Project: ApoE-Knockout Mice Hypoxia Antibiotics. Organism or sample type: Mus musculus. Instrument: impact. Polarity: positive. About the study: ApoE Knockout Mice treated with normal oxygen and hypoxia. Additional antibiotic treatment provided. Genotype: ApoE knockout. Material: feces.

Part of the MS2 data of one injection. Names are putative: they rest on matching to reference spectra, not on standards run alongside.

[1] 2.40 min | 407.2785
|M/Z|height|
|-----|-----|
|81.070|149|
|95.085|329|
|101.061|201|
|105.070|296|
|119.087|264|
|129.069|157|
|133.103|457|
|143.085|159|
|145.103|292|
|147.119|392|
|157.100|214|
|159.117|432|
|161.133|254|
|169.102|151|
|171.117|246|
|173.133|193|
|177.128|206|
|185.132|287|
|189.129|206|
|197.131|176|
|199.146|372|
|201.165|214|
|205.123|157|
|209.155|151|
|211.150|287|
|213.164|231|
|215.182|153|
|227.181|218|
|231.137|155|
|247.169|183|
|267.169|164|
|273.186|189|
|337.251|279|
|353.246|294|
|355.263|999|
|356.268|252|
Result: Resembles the [M+H-2H2O]+ spectrum of 1beta,3alpha,7alpha-Trihydroxy-5beta-cholan-24-oic Acid (CC(CCC(=O)O)C1CCC2C3C(O)CC4CC(O)CC(O)C4(C)C3CCC12C, m/z 373.2737); the precursor differs by +H2O2. Ion formula C24H39O5+. Probably two hydroxyls across a double bond; the site is not known. Treat the relationship as a lead only.

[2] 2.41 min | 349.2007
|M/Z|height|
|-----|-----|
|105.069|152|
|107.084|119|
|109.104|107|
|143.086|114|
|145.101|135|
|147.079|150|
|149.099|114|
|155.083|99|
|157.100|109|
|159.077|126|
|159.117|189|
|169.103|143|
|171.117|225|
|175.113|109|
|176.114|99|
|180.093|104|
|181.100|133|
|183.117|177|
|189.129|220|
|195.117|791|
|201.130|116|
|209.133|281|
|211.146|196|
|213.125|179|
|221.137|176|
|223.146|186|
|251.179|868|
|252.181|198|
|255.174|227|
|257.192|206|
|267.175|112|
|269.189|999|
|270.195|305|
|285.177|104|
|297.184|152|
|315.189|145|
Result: C20H29O5+; most likely C20H28O5 as [M+H]+. No structure assigned.

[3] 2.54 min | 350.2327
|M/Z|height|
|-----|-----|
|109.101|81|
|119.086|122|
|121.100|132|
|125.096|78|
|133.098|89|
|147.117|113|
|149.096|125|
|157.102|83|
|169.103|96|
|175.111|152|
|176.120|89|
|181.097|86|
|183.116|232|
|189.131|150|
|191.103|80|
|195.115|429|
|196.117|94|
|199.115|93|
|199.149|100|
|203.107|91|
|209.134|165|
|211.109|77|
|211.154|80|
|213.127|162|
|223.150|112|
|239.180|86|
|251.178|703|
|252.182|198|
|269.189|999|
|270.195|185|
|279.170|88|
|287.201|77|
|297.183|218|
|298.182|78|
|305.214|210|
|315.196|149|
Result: C20H32NO4+; most likely C20H28O4 as [M+NH4]+. No structure assigned.
Chance of each structure for C20H28O4 [M+NH4]+: CC(CO)c1ccc2c(c1)C(O)CC1C(C)(C(=O)O)CCCC21C, p=0.16 | CC(C)(O)c1ccc2c(c1)C(O)CC1C(C)(C(=O)O)CCCC21C, p=0.14 | CC(C)(O)c1ccc2c(c1)CCC1C(C)(C(=O)O)CCC(O)C21C, p=0.03 | CC(CO)c1ccc2c(c1)CCC1C(C)(C(=O)O)CCC(O)C21C, p=0.03 | 1beta,7beta-Dihydroxydehydroabietic acid, CC(C)c1ccc2c(c1)C(O)CC1C(C)(C(=O)O)CCC(O)C21C, p=0.03 | none of these, p=0.61

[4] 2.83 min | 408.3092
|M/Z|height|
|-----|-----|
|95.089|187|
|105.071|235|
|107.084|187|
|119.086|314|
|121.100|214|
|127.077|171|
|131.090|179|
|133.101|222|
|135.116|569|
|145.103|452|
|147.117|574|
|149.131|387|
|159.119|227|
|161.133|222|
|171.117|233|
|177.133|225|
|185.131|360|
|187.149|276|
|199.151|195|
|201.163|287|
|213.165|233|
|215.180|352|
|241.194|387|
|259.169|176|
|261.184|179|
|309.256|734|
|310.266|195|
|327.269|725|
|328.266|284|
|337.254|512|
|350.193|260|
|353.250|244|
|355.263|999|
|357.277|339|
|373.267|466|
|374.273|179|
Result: Composition C24H42NO4+; not identified further. Class: Steroids and steroid derivatives.

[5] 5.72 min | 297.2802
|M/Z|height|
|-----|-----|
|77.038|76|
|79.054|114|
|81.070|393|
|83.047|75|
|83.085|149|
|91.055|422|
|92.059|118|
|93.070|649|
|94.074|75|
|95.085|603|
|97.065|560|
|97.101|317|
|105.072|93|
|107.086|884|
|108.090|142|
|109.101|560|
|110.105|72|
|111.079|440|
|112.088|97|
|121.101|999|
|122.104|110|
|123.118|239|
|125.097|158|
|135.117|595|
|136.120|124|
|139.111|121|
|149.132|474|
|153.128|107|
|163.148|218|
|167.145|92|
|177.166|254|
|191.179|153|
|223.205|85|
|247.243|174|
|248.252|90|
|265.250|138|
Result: Composition C19H37O2+; not identified further. Class: Fatty Acyls.

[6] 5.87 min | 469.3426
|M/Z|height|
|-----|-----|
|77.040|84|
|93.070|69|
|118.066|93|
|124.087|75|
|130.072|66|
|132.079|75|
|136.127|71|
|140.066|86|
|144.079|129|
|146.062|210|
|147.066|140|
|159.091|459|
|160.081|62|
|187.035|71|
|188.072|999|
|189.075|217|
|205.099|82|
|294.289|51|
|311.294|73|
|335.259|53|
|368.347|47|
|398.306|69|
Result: C29H44N2O3, [M+H]+: FA 18:1 amide of tryptophan or an isomer (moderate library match). Double-bond position and branching are not determined.

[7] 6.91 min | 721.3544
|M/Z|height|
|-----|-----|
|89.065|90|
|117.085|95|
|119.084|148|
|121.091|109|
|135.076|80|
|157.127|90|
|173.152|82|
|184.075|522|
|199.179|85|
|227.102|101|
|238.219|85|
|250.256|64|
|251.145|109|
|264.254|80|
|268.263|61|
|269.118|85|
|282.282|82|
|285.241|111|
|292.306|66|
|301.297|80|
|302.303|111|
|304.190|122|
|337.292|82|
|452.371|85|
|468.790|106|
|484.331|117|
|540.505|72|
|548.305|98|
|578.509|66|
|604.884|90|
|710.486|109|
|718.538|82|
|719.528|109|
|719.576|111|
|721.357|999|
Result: No annotation.

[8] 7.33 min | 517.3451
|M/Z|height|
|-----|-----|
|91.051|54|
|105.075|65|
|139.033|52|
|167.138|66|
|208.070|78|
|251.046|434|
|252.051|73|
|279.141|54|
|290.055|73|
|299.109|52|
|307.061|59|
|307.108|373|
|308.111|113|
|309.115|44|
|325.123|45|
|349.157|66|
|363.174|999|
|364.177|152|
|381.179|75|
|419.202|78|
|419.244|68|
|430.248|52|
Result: C31H50O4P+; most likely C31H49O4P as [M+H]+. No structure assigned. Class: Organic phosphoric acids and derivatives.
Chance of each structure for C31H49O4P [M+H]+: CC(C)OP(=O)(Oc1ccc(C(C)(C)C)cc1C(C)(C)C)Oc1ccc(C(C)(C)C)cc1C(C)(C)C (in silico), p=0.14 | CCCOP(=O)(Oc1ccc(C(C)(C)C)cc1C(C)(C)C)Oc1ccc(C(C)(C)C)cc1C(C)(C)C (in silico), p=0.06 | none of these, p=0.80
